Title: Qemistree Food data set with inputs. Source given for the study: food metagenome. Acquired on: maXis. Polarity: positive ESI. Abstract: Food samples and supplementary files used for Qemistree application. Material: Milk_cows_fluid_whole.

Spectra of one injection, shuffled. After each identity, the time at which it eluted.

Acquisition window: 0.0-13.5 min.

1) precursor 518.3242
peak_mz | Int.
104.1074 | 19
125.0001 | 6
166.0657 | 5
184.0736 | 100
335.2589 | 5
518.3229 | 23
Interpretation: Level 3: LPC 18:3 | C26H48NO7P | [M+H]+. Double-bond position and branching are not determined. tR 6.51 min.

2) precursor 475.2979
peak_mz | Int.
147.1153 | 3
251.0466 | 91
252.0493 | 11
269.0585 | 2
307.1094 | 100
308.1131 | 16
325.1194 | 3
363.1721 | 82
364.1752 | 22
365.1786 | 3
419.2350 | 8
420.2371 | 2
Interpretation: C28H44O4P+; most likely C28H43O4P as [M+H]+. No structure assigned. Class: Organic phosphoric acids and derivatives. (p = 0.90). tR 8.24 min.
Candidates for C28H43O4P [M+H]+, with the chance of each: bis(2,4-ditert-butylphenyl) hydrogen phosphate, CC(C)(C)c1ccc(OP(=O)(O)Oc2ccc(C(C)(C)C)cc2C(C)(C)C)c(C(C)(C)C)c1, p=0.30; bis(2,6-ditert-butylphenyl) hydrogen phosphate, CC(C)(C)c1cccc(C(C)(C)C)c1OP(=O)(O)Oc1c(C(C)(C)C)cccc1C(C)(C)C, p=0.07; CC(C)(C)CC(C)(C)c1ccc(OP(=O)(O)Oc2ccc(C(C)(C)CC(C)(C)C)cc2)cc1, p=0.04; bis(3,5-ditert-butylphenyl) hydrogen phosphate, CC(C)(C)c1cc(OP(=O)(O)Oc2cc(C(C)(C)C)cc(C(C)(C)C)c2)cc(C(C)(C)C)c1, p=0.03; other, p=0.56

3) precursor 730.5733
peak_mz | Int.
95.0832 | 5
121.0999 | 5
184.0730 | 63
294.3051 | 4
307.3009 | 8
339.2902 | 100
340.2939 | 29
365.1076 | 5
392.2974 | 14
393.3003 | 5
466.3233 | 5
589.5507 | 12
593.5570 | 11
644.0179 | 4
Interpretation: Formula only (level 4): ion C41H81NO7P+; adduct uncertain. tR 8.64 min.

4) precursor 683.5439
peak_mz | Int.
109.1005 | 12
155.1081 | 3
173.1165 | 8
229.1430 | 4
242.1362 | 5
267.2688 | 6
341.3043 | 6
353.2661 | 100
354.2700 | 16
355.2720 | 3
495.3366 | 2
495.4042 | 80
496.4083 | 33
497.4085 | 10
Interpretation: Ion formula C38H76NaO8+; adduct and structure open. (p = 0.90). tR 8.47 min.

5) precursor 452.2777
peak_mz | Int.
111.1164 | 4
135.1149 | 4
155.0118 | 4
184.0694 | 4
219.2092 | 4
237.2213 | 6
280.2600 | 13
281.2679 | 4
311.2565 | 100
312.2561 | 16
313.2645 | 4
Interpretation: [M+H]+ of LPE 16:1, C21H42NO7P (rule-based lipid annotation). The chain is known only by its carbons and double bonds. tR 6.55 min.

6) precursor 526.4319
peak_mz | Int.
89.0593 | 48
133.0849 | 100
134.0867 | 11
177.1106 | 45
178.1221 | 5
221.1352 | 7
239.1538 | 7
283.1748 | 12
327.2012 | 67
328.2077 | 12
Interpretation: C27H60NO8+; most likely C27H56O8 as [M+NH4]+. No structure assigned. Class: Organooxygen compounds. (p = 0.97). tR 8.11 min.
Candidates for C27H56O8 [M+NH4]+, with the chance of each: CCCCCCCCCCCCCOCCOCCOCCOCCOCCOCCOCCO, p=0.19; CCCCCCCCCCCC(C)OCCOCCOCCOCCOCCOCCOCCO (in silico), p=0.10; other, p=0.71

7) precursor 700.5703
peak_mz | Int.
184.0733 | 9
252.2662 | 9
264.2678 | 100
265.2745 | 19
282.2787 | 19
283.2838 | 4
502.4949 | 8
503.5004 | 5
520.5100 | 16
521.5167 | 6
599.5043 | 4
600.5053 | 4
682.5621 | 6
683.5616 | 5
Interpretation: Fragments are those of a hexosylceramide. Mass fits HexCer 18:1;O2/16:0, C40H77NO8, as [M+H]+. tR 10.46 min.

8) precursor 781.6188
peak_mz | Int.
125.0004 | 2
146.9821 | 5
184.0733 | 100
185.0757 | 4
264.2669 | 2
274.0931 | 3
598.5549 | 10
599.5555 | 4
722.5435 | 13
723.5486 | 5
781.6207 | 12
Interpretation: Ion formula C43H87N2NaO6P+; adduct and structure open. Class: Sphingolipids. (p = 0.96). tR 8.64 min.

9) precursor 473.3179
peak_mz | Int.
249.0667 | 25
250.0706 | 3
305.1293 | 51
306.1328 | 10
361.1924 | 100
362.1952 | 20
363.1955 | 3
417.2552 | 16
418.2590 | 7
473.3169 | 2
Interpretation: C29H46O3P+; most likely C29H45O3P as [M+H]+. No structure assigned. Class: Benzene and substituted derivatives. (p = 0.94). tR 9.78 min.
Candidates for C29H45O3P [M+H]+, with the chance of each: CC(C)(C)c1ccc(OP(C)(=O)Oc2ccc(C(C)(C)C)cc2C(C)(C)C)c(C(C)(C)C)c1, p=0.25; bis(2,4-ditert-butylphenyl) methyl phosphite, COP(Oc1ccc(C(C)(C)C)cc1C(C)(C)C)Oc1ccc(C(C)(C)C)cc1C(C)(C)C, p=0.14; Cc1cc(C(C)(C)C)c(OP(O)Oc2ccc(C(C)(C)C)cc2C(C)(C)C)c(C(C)(C)C)c1, p=0.11; other, p=0.50

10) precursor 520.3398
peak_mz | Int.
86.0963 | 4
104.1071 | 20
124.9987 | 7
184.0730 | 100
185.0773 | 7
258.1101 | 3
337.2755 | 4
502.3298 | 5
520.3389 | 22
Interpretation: [M+H]+ of LPC 18:2, C26H50NO7P (rule-based lipid annotation). tR 6.79 min.

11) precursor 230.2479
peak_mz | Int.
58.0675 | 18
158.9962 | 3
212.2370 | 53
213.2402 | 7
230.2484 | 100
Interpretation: C14H32NO+; most likely C14H31NO as [M+H]+. No structure assigned. (p = 0.91). tR 6.14 min.
Candidates for C14H31NO [M+H]+, with the chance of each: 12-(dimethylamino)dodecan-6-ol, CCCCCC(O)CCCCCCN(C)C, p=0.10; 1-(undecylamino)propan-2-ol, CCCCCCCCCCCNCC(C)O, p=0.06; CCCCCCCCC(CN(C)C)C(C)O (in silico), p=0.06; other, p=0.78

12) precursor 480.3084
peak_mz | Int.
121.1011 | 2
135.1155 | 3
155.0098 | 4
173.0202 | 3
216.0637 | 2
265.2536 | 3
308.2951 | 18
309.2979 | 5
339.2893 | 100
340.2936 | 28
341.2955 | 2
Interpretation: lysophosphatidylethanolamine; LPE 18:1; C23H46NO7P; [M+H]+. The chain is known only by its carbons and double bonds. tR 7.12 min.

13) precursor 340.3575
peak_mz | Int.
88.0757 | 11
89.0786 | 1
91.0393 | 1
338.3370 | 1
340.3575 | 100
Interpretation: Ion formula C22H46NO+; adduct and structure open. (p = 0.95). tR 9.99 min.
Candidates for C22H45NO [M+H]+, with the chance of each: Docosanamide, CCCCCCCCCCCCCCCCCCCCCC(N)=O, p=0.11; 4-octadecylmorpholine, CCCCCCCCCCCCCCCCCCN1CCOCC1, p=0.04; 4-(16-methylheptadecyl)morpholine, CC(C)CCCCCCCCCCCCCCCN1CCOCC1, p=0.03; other, p=0.82

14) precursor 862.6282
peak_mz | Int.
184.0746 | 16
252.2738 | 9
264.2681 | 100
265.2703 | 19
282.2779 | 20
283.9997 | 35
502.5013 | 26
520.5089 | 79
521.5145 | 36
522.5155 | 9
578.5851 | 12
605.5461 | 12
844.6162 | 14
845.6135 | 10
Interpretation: [M+H]+ of C46H87NO13. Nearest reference: Hex2Cer 18:1;O2/16:0; the fit is partial. Belongs to dihexosylceramide. tR 10.11 min.

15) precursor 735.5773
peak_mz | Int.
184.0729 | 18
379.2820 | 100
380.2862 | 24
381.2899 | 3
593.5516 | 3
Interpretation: Ion formula C42H80NaO8+; adduct and structure open. Class: Glycerolipids. (p = 0.95). tR 8.61 min.

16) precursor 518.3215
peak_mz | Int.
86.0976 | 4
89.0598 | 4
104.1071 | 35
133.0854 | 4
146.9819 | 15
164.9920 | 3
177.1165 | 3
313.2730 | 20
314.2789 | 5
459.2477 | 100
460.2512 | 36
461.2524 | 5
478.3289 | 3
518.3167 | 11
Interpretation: [M+Na]+ of LPC 16:0, C24H50NO7P. (p = 0.96). tR 7.02 min.

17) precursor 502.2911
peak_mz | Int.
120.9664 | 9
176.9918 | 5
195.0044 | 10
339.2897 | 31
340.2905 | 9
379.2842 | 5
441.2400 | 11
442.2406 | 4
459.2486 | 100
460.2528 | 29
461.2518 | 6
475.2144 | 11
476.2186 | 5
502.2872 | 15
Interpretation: Lipid LPE 18:1 (C23H46NO7P, [M+Na]+), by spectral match. The chain is known only by its carbons and double bonds. Class: lysophosphatidylethanolamine. tR 7.13 min.

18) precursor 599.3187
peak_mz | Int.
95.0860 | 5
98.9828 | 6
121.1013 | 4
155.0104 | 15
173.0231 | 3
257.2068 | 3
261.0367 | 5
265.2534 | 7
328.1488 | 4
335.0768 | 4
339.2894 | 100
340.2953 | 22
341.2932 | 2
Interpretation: C27H52O12P+; most likely C27H51O12P as [M+H]+. No structure assigned. Class: Glycerophospholipids. (p = 0.99). tR 6.94 min.

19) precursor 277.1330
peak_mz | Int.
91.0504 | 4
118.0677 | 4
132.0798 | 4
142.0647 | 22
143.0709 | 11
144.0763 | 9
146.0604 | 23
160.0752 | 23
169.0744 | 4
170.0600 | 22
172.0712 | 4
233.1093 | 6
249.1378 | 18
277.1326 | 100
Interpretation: Ion formula C18H17N2O+; adduct and structure open. (p = 1.00). tR 6.53 min.

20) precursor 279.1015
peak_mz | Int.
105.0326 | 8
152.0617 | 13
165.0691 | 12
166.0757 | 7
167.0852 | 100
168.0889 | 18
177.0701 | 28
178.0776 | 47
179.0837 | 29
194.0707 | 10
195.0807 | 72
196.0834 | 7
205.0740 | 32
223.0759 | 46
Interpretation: Ion formula C18H15O3+; adduct and structure open. (p = 1.00). tR 6.99 min.
Candidates for C18H14O3 [M+H]+, with the chance of each: 2-ethoxy-3-phenylnaphthalene-1,4-dione, CCOC1=C(c2ccccc2)C(=O)c2ccccc2C1=O, p=0.29; other, p=0.71

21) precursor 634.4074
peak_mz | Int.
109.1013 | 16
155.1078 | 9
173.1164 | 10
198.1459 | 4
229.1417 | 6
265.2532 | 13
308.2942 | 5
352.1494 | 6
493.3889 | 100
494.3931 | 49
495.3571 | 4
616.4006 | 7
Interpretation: Ion formula C32H61NO9P+; adduct and structure open. Class: Glycerophospholipids. (p = 0.98). tR 8.06 min.

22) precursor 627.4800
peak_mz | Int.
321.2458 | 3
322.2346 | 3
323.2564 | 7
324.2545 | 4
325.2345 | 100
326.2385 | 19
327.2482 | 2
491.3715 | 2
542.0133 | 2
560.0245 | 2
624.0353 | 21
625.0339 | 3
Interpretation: Ion formula C34H68NaO8+; adduct and structure open. (p = 0.93). tR 7.74 min.

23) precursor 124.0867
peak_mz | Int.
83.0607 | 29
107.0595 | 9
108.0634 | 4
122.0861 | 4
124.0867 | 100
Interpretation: Ion formula C6H10N3+; adduct and structure open. (p = 1.00). tR 13.17 min.

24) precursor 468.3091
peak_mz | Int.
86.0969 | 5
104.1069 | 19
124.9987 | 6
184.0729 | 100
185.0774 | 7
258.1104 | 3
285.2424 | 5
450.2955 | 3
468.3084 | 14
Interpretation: Fragments are those of a lysophosphatidylcholine. Mass fits LPC 14:0, C22H46NO7P, as [M+H]+. tR 6.41 min.

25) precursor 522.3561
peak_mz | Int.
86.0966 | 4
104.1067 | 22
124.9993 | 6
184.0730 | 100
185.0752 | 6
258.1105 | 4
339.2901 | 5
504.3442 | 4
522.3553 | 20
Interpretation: [M+H]+ of LPC 18:1, C26H52NO7P (rule-based lipid annotation). The chain is known only by its carbons and double bonds. tR 7.18 min.

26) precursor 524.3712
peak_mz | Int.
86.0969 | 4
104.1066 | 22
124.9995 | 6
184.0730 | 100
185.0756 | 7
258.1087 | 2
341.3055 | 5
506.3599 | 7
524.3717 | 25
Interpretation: Level 3: LPC 18:0 | C26H54NO7P | [M+H]+. tR 7.64 min.
